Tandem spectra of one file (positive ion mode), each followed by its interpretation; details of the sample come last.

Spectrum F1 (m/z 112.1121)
112.1121/100 [C7H14N+ (precursor)]
95.0858/58 [C7H11+ (loss of NH3)]
95.0607/10
67.0548/7 [C5H7+ (loss of C2H7N)]
93.0701/1
What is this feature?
The ion is C7H14N+. Estimated probability 1.00. tR 21.0 min. CE 35.

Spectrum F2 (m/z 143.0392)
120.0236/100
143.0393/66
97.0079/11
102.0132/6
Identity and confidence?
Not annotated. tR 21.0 min. CE 35.

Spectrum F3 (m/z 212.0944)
212.0947/100 [C7H18NO4S+ (precursor)]
90.0917/13 [C4H12NO+ (loss of C3H6O3S)]
123.0110/8 [C3H7O3S+ (loss of C4H11NO)]
72.0813/5 [C4H10N+ (loss of C3H8O4S)]
168.0686/5 [C5H14NO3S+ (loss of C2H4O)]
58.0658/1 [C3H8N+ (loss of C4H10O4S)]
164.0371/1 [C5H10NO3S+ (loss of C2H8O)]
What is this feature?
The ion is C7H18NO4S+. Likely class: Organic sulfonic acids and derivatives. Estimated probability 1.00. tR 21.1 min. CE 35.

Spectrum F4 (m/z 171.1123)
171.1125/100 [C8H15N2O2+ (precursor)]
125.1073/58 [C7H13N2+ (loss of CH2O2)]
89.0713/13 [C3H9N2O+ (loss of C5H6O)]
72.0450/9 [C3H6NO+ (loss of C5H9NO)]
126.0914/4 [C7H12NO+ (loss of CH3NO)]
154.0860/3 [C8H12NO2+ (loss of NH3)]
83.0857/3 [C6H11+ (loss of C2H4N2O2)]
114.0913/3 [C6H12NO+ (loss of C2H3NO)]
153.1024/3 [C8H13N2O+ (loss of H2O)]
108.0808/2
142.0860/2
Best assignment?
The ion is C8H15N2O2+. Estimated probability 0.99. tR 21.1 min. CE 35.

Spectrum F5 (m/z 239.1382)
193.1332/100 [C11H17N2O+ (loss of CH2O2)]
239.1384/23 [C12H19N2O3+ (precursor)]
165.1385/21 [C10H17N2+ (loss of C2H2O3)]
212.1277/19 [C11H18NO3+ (loss of HCN)]
166.1224/7 [C10H16NO+ (loss of C2H3NO2)]
221.1279/6 [C12H17N2O2+ (loss of H2O)]
56.0501/4 [C3H6N+ (loss of C9H13NO3)]
176.1071/4
110.0604/3
148.1120/3
88.0397/3
194.1170/2
232.1161/2
89.0603/2
Which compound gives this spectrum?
The ion is C12H19N2O3+. Estimated probability 0.98. tR 21.3 min. CE 35.
Candidates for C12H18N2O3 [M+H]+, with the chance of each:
- O=C(O)C1C2CNCC(C2)C2CCCC(=O)N21: 0.04
- 2-amino-6-(2-formyl-5-methylpyrrol-1-yl)hexanoic acid, Cc1ccc(C=O)n1CCCCC(N)C(=O)O (in silico): 0.04
- O=C(O)C1CC2(CN1)CC1(CCCC1)NC2=O: 0.03
- other: 0.89

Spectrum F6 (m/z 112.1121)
112.1122/100 [C7H14N+ (precursor)]
95.0858/56 [C7H11+ (loss of NH3)]
95.0607/8
67.0548/6 [C5H7+ (loss of C2H7N)]
93.0701/2
Best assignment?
The ion is C7H14N+. Estimated probability 1.00. tR 21.4 min. CE 35.

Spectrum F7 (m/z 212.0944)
212.0947/100 [C7H18NO4S+ (precursor)]
90.0917/11 [C4H12NO+ (loss of C3H6O3S)]
123.0110/8 [C3H7O3S+ (loss of C4H11NO)]
72.0813/4 [C4H10N+ (loss of C3H8O4S)]
168.0686/4 [C5H14NO3S+ (loss of C2H4O)]
58.0658/1 [C3H8N+ (loss of C4H10O4S)]
59.0498/1 [C3H7O+ (loss of C4H11NO3S)]
What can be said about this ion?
The ion is C7H18NO4S+. Estimated probability 1.00. tR 21.5 min. CE 35.

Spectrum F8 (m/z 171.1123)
171.1124/100 [C8H15N2O2+ (precursor)]
125.1072/61 [C7H13N2+ (loss of CH2O2)]
89.0713/12 [C3H9N2O+ (loss of C5H6O)]
72.0449/8 [C3H6NO+ (loss of C5H9NO)]
154.0859/4 [C8H12NO2+ (loss of NH3)]
126.0913/3 [C7H12NO+ (loss of CH3NO)]
83.0858/3 [C6H11+ (loss of C2H4N2O2)]
114.0912/2 [C6H12NO+ (loss of C2H3NO)]
108.0809/2 [C7H10N+ (loss of CH5NO2)]
142.0859/2
153.1019/2
Annotation?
The ion is C8H15N2O2+. Estimated probability 0.99. tR 21.5 min. CE 35.

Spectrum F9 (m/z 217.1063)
155.0702/100 [C8H11O3+ (loss of C2H6O2)]
111.0443/58 [C6H7O2+ (loss of C4H10O3)]
173.0808/54 [C8H13O4+ (loss of C2H4O)]
129.0549/27 [C6H9O3+ (loss of C4H8O2)]
101.0598/27 [C5H9O2+ (loss of C5H8O3)]
217.1067/20 [C10H17O5+ (precursor)]
83.0499/18 [C5H7O+ (loss of C5H10O4)]
182.1907/15
67.0979/13
84.0240/13
What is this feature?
Ion C10H17O5+, likely [M+H]+ of C10H16O5; structure open. Estimated probability 0.79. tR 21.6 min. CE 35.
Candidates, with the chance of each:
- Lactone G (AA-DEG), O=C1CCCCC(=O)OCCOCCO1 as [M+H]+: 0.30
- bis(2-hydroxyethyl) hexanedioate, O=C(CCCCC(=O)OCCO)OCCO as [M+H-H2O]+: 0.17
- other: 0.53

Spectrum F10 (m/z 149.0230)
149.0231/100 [C8H5O3+ (precursor)]
121.0284/19 [C7H5O2+ (loss of CO)]
105.0340/4 [C7H5O+ (loss of CO2)]
121.0379/4
65.0391/3 [C5H5+ (loss of C3O3)]
83.0860/2
101.0805/2
77.9733/2
Which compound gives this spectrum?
The ion is C8H5O3+. Estimated probability 0.99. tR 21.7 min. CE 35.

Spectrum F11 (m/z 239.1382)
193.1333/100 [C11H17N2O+ (loss of CH2O2)]
239.1386/24 [C12H19N2O3+ (precursor)]
165.1387/22 [C10H17N2+ (loss of C2H2O3)]
212.1280/17 [C11H18NO3+ (loss of HCN)]
176.1064/6 [C11H14NO+ (loss of CH5NO2)]
56.0502/6 [C3H6N+ (loss of C9H13NO3)]
166.1224/5 [C10H16NO+ (loss of C2H3NO2)]
221.1277/5 [C12H17N2O2+ (loss of H2O)]
148.1117/4 [C10H14N+ (loss of C2H5NO3)]
88.0398/3
153.9134/3
89.0598/3
130.1111/3
137.1635/3
What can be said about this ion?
The ion is C12H19N2O3+. Likely class: Carboxylic acids and derivatives. Estimated probability 0.98. tR 21.7 min. CE 35.
Candidates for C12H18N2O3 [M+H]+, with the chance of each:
- O=C(O)C1C2CNCC(C2)C2CCCC(=O)N21: 0.04
- 2-amino-6-(2-formyl-5-methylpyrrol-1-yl)hexanoic acid, Cc1ccc(C=O)n1CCCCC(N)C(=O)O (in silico): 0.04
- O=C(O)C1CC2(CN1)CC1(CCCC1)NC2=O: 0.03
- other: 0.89

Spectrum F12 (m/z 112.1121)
112.1122/100 [C7H14N+ (precursor)]
95.0858/58 [C7H11+ (loss of NH3)]
95.0607/8
67.0548/6 [C5H7+ (loss of C2H7N)]
93.0700/2
Annotation?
The ion is C7H14N+. Estimated probability 1.00. tR 21.8 min. CE 35.

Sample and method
Species: Mus musculus
Instrument: Thermo Q Exactive Orbitrap
Preparation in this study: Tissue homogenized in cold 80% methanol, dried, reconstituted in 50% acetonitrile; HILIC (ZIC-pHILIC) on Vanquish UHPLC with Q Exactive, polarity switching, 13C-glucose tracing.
Material: placenta
Genotype: wild type
Method: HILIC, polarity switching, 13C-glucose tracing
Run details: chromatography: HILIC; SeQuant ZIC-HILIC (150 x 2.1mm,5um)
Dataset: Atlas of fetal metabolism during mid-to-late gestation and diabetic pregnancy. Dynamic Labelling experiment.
